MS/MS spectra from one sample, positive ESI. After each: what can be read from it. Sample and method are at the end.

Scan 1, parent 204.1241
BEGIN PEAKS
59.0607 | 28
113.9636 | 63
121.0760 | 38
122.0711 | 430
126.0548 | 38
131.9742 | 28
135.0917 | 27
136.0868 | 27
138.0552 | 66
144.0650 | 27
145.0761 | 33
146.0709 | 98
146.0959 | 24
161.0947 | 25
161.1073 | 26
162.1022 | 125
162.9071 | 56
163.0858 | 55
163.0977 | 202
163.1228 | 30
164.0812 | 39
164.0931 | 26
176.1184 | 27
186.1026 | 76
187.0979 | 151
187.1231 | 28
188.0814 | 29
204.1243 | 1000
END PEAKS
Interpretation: Composition C10H14N5+; not identified further. RT = 705 s.
Fragment ions: 204.1243: precursor | 187.0979: C10H11N4+ (NH3 lost) | 164.0931: C7H10N5+ (C3H4 lost) | 163.0977: C8H11N4+ (C2H3N lost) | 163.0858: C7H9N5+• | 162.1022: C9H12N3+ (CH2N2 lost) | 146.0709: C8H8N3+ (C2H6N2 lost) | 145.0761: C9H9N2+ (CH5N3 lost) | 136.0868: C7H10N3+ (C3H4N2 lost) | 135.0917: C8H11N2+ (C2H3N3 lost) | 122.0711: C6H8N3+ (C4H6N2 lost) | 121.0760: C7H9N2+ (C3H5N3 lost) | 59.0607: C2H7N2+

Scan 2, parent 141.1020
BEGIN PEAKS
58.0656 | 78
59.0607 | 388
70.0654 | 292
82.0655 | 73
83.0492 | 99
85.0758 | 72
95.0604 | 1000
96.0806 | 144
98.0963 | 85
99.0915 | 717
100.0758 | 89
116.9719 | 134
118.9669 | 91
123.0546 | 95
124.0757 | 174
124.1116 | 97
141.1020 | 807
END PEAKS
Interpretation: Composition C7H13N2O+; not identified further. RT = 641 s.
Fragment ions: 141.1020: precursor | 124.0757: C7H10NO+ (NH3 lost) | 100.0758: C5H10NO+ (C2H3N lost) | 99.0915: C5H11N2+ (C2H2O lost) | 98.0963: C6H12N+ (HNCO lost) | 96.0806: C6H10N+ (CH3NO lost) | 95.0604: C5H7N2+ (C2H6O lost) | 85.0758: C4H9N2+ (C3H4O lost) | 83.0492: C5H7O+ (C2H6N2 lost) | 82.0655: C5H8N+ (C2H5NO lost) | 70.0654: C4H8N+ (C3H5NO lost) | 59.0607: C2H7N2+ (C5H6O lost) | 58.0656: C3H8N+ (C4H5NO lost)

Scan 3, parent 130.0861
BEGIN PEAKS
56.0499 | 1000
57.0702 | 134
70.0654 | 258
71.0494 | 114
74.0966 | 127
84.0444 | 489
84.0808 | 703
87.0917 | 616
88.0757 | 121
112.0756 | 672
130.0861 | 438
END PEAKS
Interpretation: Ion C6H12NO2+, likely [M+H]+ of C6H11NO2; structure open. RT = 663 s.
Fragment ions: 130.0861: precursor | 112.0756: C6H10NO+ (H2O lost) | 88.0757: C4H10NO+ (C2H2O lost) | 84.0808: C5H10N+ (CH2O2 lost) | 84.0444: C4H6NO+ (C2H6O lost) | 74.0966: C4H12N+ (C2O2 lost) | 71.0494: C4H7O+ (C2H5NO lost) | 70.0654: C4H8N+ (C2H4O2 lost) | 57.0702: C4H9+ (C2H3NO2 lost) | 56.0499: C3H6N+ (C3H6O2 lost)

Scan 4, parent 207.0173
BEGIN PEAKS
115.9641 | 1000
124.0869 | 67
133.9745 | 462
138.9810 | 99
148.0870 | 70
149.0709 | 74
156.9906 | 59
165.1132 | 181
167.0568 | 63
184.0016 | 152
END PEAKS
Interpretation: Unassigned. RT = 518 s

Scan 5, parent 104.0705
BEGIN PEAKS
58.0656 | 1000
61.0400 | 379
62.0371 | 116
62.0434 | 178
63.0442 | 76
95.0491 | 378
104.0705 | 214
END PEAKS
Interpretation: Ion C4H10NO2+, likely [M+H]+ of C4H9NO2; structure open. RT = 535 s.
Structure candidates for C4H9NO2 [M+H]+, most likely first: 2-aminobutyric acid, CCC(N)C(=O)O: 0.43 | Dimethylglycine, CN(C)CC(=O)O: 0.08 | not listed: 0.49
Fragment ions: 104.0705: precursor | 58.0656: C3H8N+ (CH2O2 lost)

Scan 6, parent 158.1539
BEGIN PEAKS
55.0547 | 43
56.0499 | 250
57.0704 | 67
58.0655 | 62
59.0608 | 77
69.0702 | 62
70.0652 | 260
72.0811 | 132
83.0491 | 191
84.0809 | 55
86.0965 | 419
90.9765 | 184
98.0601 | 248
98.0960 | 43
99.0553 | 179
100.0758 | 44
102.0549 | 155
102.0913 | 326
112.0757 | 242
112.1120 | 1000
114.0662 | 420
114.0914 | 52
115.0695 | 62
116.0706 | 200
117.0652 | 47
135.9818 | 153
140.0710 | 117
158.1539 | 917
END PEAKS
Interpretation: Ion C9H20NO+, likely [M+H]+ of C9H19NO; structure open. RT = 554 s.
Fragment ions: 158.1539: precursor | 114.0914: C6H12NO+ (C3H8 lost) | 112.1120: C7H14N+ (C2H6O lost) | 102.0913: C5H12NO+ (C4H8 lost) | 100.0758: C5H10NO+ (C4H10 lost) | 98.0960: C6H12N+ (C3H8O lost) | 86.0965: C5H12N+ (C4H8O lost) | 84.0809: C5H10N+ (C4H10O lost) | 83.0491: C5H7O+ (C4H13N lost) | 72.0811: C4H10N+ (C5H10O lost) | 70.0652: C4H8N+ (C5H12O lost) | 69.0702: C5H9+ (C4H11NO lost) | 58.0655: C3H8N+ | 57.0704: C4H9+ | 56.0499: C3H6N+ | 55.0547: C4H7+

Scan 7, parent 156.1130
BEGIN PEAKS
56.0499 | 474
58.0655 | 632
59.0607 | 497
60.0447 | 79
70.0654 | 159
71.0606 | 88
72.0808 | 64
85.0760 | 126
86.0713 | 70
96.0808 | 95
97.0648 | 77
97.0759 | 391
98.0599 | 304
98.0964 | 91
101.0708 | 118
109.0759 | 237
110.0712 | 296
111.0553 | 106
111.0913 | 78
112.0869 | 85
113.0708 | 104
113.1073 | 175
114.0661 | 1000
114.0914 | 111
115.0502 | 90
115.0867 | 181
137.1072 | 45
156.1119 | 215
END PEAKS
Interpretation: Composition C7H14N3O+; not identified further. RT = 708 s.
Fragment ions: 156.1119: precursor | 115.0867: C5H11N2O+ (C2H3N lost) | 114.0914: C6H12NO+ (CH2N2 lost) | 114.0661: C4H8N3O+ (C3H6 lost) | 113.1073: C6H13N2+ (HNCO lost) | 113.0708: C5H9N2O+ (C2H5N lost) | 112.0869: C5H10N3+ (C2H4O lost) | 111.0913: C6H11N2+ (CH3NO lost) | 111.0553: C5H7N2O+ (C2H7N lost) | 110.0712: C5H8N3+ (C2H6O lost) | 109.0759: C6H9N2+ (CH5NO lost) | 101.0708: C4H9N2O+ (C3H5N lost) | 98.0964: C6H12N+ (CH2N2O lost) | 98.0599: C5H8NO+ (C2H6N2 lost) | 97.0759: C5H9N2+ (C2H5NO lost) | 97.0648: C6H9O+ (CH5N3 lost) | 96.0808: C6H10N+ (CH4N2O lost) | 86.0713: C3H8N3+ (C4H6O lost) | 85.0760: C4H9N2+ (C3H5NO lost) | 72.0808: C4H10N+ (C3H4N2O lost) | 71.0606: C3H7N2+ (C4H7NO lost) | 70.0654: C4H8N+ (C3H6N2O lost) | 60.0447: C2H6NO+ (C5H8N2 lost) | 59.0607: C2H7N2+ (C5H7NO lost) | 58.0655: C3H8N+ (C4H6N2O lost) | 56.0499: C3H6N+

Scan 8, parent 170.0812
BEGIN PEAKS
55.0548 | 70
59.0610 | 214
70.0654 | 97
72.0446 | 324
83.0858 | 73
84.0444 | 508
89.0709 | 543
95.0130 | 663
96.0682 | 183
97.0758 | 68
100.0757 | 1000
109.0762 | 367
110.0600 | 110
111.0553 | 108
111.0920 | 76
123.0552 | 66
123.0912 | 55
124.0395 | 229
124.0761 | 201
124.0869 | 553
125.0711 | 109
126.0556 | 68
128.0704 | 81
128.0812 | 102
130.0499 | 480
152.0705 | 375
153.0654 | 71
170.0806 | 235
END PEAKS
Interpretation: Composition C8H12NO3+; not identified further. RT = 540 s.
Fragment ions: 170.0806: precursor | 152.0705: C8H10NO2+ (H2O lost) | 130.0499: C5H8NO3+ (C3H4 lost) | 128.0704: C6H10NO2+ (C2H2O lost) | 126.0556: C6H8NO2+ (C2H4O lost) | 124.0761: C7H10NO+ (CH2O2 lost) | 124.0395: C6H6NO2+ (C2H6O lost) | 110.0600: C6H8NO+ (C2H4O2 lost) | 100.0757: C5H10NO+ (C3H2O2 lost) | 95.0130: C5H3O2+ (C3H9NO lost) | 84.0444: C4H6NO+ (C4H6O2 lost) | 83.0858: C6H11+ (C2HNO3 lost) | 72.0446: C3H6NO+ (C5H6O2 lost) | 70.0654: C4H8N+ | 55.0548: C4H7+

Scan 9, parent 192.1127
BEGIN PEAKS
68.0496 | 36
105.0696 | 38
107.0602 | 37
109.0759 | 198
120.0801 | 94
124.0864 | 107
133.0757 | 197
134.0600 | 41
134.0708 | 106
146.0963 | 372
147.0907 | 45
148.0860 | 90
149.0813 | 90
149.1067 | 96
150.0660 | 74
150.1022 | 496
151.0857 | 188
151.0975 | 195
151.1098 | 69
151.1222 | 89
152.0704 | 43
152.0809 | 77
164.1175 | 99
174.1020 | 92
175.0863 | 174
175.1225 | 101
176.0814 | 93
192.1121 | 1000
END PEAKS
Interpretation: Composition C10H14N3O+; not identified further. RT = 704 s.
Fragment ions: 192.1121: precursor | 176.0814: C9H10N3O+ (CH4 lost) | 175.0863: C10H11N2O+ (NH3 lost) | 174.1020: C10H12N3+ (H2O lost) | 164.1175: C9H14N3+ (CO lost) | 152.0809: C7H10N3O+ (C3H4 lost) | 151.1098: C8H13N3+• | 151.0857: C8H11N2O+ (C2H3N lost) | 150.1022: C8H12N3+ (C2H2O lost) | 150.0660: C7H8N3O+ (C3H6 lost) | 149.1067: C9H13N2+ (HNCO lost) | 148.0860: C8H10N3+ (C2H4O lost) | 147.0907: C9H11N2+ (CH3NO lost) | 134.0708: C7H8N3+ (C3H6O lost) | 134.0600: C8H8NO+ (C2H6N2 lost) | 133.0757: C8H9N2+ (C2H5NO lost) | 124.0864: C6H10N3+ (C4H4O lost) | 120.0801: C8H10N+ (C2H4N2O lost) | 109.0759: C6H9N2+ (C4H5NO lost) | 107.0602: C6H7N2+ (C4H7NO lost) | 105.0696: C8H9+ (C2H5N3O lost) | 68.0496: C4H6N+

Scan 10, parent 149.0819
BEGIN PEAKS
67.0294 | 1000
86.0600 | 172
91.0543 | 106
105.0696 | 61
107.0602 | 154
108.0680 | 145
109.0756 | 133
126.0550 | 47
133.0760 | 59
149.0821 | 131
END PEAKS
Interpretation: Composition C7H9N4+; not identified further. RT = 620 s.
Structure candidates for C7H8N4 [M+H]+, most likely first: (2,6-dimethylpyrimidin-4-yl)cyanamide, Cc1cc(NC#N)nc(C)n1: 0.44 | (4,6-Dimethylpyrimidin-2-yl)cyanamide, Cc1cc(C)nc(NC#N)n1: 0.12 | 5,7-dimethyl-[1,2,4]triazolo[1,5-a]pyrimidine, Cc1cc(C)n2ncnc2n1: 0.09 | not listed: 0.35
Fragment ions: 149.0821: precursor | 109.0756: C6H9N2+ (CN2 lost) | 108.0680: C6H8N2+• | 107.0602: C6H7N2+ (CH2N2 lost) | 67.0294: C3H3N2+ (C4H6N2 lost)

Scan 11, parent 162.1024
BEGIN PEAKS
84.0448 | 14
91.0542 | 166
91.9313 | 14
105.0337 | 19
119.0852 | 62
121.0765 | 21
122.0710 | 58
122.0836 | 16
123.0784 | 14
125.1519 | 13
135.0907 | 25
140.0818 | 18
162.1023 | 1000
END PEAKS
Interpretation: Composition C9H12N3+; not identified further. RT = 573 s.
Fragment ions: 162.1023: precursor | 135.0907: C8H11N2+ (HCN lost) | 122.0710: C6H8N3+ (C3H4 lost) | 121.0765: C7H9N2+ (C2H3N lost) | 91.0542: C7H7+ (C2H5N3 lost)

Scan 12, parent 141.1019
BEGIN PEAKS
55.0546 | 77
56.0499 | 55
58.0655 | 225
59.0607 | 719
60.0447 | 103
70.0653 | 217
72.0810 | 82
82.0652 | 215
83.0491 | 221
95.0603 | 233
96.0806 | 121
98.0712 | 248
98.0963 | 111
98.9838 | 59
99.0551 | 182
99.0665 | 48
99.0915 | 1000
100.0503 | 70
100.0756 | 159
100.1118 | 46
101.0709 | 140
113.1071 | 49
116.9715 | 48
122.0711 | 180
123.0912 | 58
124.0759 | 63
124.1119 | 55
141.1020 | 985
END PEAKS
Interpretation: Composition C7H13N2O+; not identified further. RT = 704 s.
Fragment ions: 141.1020: precursor | 124.0759: C7H10NO+ (NH3 lost) | 123.0912: C7H11N2+ (H2O lost) | 113.1071: C6H13N2+ (CO lost) | 101.0709: C4H9N2O+ (C3H4 lost) | 100.0756: C5H10NO+ (C2H3N lost) | 99.0915: C5H11N2+ (C2H2O lost) | 99.0551: C4H7N2O+ (C3H6 lost) | 98.0963: C6H12N+ (HNCO lost) | 96.0806: C6H10N+ (CH3NO lost) | 95.0603: C5H7N2+ (C2H6O lost) | 83.0491: C5H7O+ (C2H6N2 lost) | 82.0652: C5H8N+ (C2H5NO lost) | 72.0810: C4H10N+ (C3H3NO lost) | 70.0653: C4H8N+ (C3H5NO lost) | 60.0447: C2H6NO+ (C5H7N lost) | 59.0607: C2H7N2+ (C5H6O lost) | 58.0655: C3H8N+ (C4H5NO lost) | 56.0499: C3H6N+ (C4H7NO lost) | 55.0546: C4H7+ (C3H6N2O lost)

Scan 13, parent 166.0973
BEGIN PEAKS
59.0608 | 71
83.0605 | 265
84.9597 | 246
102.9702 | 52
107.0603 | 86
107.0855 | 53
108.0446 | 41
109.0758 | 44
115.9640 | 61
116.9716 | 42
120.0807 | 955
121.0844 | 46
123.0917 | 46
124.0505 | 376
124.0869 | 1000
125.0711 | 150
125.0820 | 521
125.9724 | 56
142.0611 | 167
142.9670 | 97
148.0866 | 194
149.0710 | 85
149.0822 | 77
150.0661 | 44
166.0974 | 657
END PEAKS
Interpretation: Composition C8H12N3O+; not identified further. RT = 498 s.
Fragment ions: 166.0974: precursor | 150.0661: C7H8N3O+ (CH4 lost) | 149.0710: C8H9N2O+ (NH3 lost) | 148.0866: C8H10N3+ (H2O lost) | 125.0711: C6H9N2O+ (C2H3N lost) | 124.0869: C6H10N3+ (C2H2O lost) | 124.0505: C5H6N3O+ (C3H6 lost) | 123.0917: C7H11N2+ (HNCO lost) | 109.0758: C6H9N2+ (C2H3NO lost) | 108.0446: C6H6NO+ (C2H6N2 lost) | 107.0603: C6H7N2+ (C2H5NO lost) | 83.0605: C4H7N2+ (C4H5NO lost) | 59.0608: C2H7N2+

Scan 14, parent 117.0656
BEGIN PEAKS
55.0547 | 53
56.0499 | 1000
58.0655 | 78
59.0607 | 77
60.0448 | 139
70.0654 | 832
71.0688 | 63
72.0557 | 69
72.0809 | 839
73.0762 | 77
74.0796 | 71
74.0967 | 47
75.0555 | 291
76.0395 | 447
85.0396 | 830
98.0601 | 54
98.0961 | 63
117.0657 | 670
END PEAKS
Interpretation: Composition C4H9N2O2+; not identified further. RT = 703 s.
Fragment ions: 117.0657: precursor | 85.0396: C3H5N2O+ (CH4O lost) | 76.0395: C2H6NO2+ (C2H3N lost) | 75.0555: C2H7N2O+ (C2H2O lost) | 73.0762: C3H9N2+ (CO2 lost) | 60.0448: C2H6NO+ (C2H3NO lost) | 59.0607: C2H7N2+ (C2H2O2 lost) | 58.0655: C3H8N+ (CHNO2 lost) | 56.0499: C3H6N+ (CH3NO2 lost)

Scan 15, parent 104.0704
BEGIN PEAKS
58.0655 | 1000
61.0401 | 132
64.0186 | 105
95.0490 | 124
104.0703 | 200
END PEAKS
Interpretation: Ion C4H10NO2+, likely [M+H]+ of C4H9NO2; structure open. RT = 629 s.
Structure candidates for C4H9NO2 [M+H]+, most likely first: 2-aminobutyric acid, CCC(N)C(=O)O: 0.42 | Dimethylglycine, CN(C)CC(=O)O: 0.08 | not listed: 0.50
Fragment ions: 104.0703: precursor | 58.0655: C3H8N+ (CH2O2 lost)

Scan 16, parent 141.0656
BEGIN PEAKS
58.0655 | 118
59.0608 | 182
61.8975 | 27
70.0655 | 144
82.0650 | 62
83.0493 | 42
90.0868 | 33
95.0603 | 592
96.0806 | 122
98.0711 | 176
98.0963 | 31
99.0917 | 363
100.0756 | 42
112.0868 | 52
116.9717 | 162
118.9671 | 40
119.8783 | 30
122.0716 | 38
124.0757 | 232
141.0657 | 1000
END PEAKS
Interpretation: Ion C6H9N2O2+, likely [M+H]+ of C6H8N2O2; structure open. RT = 639 s.
Structure candidates for C6H8N2O2 [M+H]+, most likely first: Methylimidazoleacetic acid, Cn1cnc(CC(=O)O)c1: 0.45 | imidazole propionate, O=C(O)CCc1c[nH]cn1: 0.08 | not listed: 0.47
Fragment ions: 141.0657: precursor | 95.0603: C5H7N2+ (CH2O2 lost) | 83.0493: C5H7O+ (CH2N2O lost) | 82.0650: C5H8N+ (CHNO2 lost) | 70.0655: C4H8N+ (C2HNO2 lost) | 59.0608: C2H7N2+ (C4H2O2 lost) | 58.0655: C3H8N+ (C3HNO2 lost)

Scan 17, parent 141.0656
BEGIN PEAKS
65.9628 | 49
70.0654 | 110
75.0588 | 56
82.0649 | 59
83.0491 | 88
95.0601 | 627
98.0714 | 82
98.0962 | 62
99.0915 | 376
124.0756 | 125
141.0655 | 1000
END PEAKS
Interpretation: Ion C6H9N2O2+, likely [M+H]+ of C6H8N2O2; structure open. RT = 678 s.
Structure candidates for C6H8N2O2 [M+H]+, most likely first: Methylimidazoleacetic acid, Cn1cnc(CC(=O)O)c1: 0.43 | imidazole propionate, O=C(O)CCc1c[nH]cn1: 0.08 | not listed: 0.49
Fragment ions: 141.0655: precursor | 95.0601: C5H7N2+ (CH2O2 lost) | 83.0491: C5H7O+ (CH2N2O lost) | 82.0649: C5H8N+ (CHNO2 lost) | 70.0654: C4H8N+ (C2HNO2 lost)

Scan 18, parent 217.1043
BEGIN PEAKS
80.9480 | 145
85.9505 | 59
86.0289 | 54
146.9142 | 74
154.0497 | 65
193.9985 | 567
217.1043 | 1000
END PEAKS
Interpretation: No confident match or formula. RT = 639 s

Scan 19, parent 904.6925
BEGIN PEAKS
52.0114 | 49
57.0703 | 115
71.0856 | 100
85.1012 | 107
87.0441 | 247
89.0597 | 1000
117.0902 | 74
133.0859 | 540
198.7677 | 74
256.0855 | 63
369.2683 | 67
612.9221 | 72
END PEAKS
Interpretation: Ion C46H98NO15+, likely [M+NH4]+ of C46H94O15; structure open. RT = 530 s.
Structure candidates for C46H94O15 [M+NH4]+, most likely first: CCCCCCCCCCCCCCCCCCOCCOCCOCCOCCOCCOCCOCCOCCOCCOCCOCCOCCOCCOCCO: 0.49 | not listed: 0.51
Fragment ions: 133.0859: C6H13O3+ | 117.0902: C6H13O2+ | 89.0597: C4H9O2+ | 87.0441: C4H7O2+ | 85.1012: C6H13+ | 71.0856: C5H11+ | 57.0703: C4H9+

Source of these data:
Sample origin: Homo sapiens
MS platform: Q Exactive
Material: urine
Clinical group: no diabetes, overweight
Method: C18 RP-UHPLC, positive mode, Q Exactive
Project: IIN - Seed Urine Data
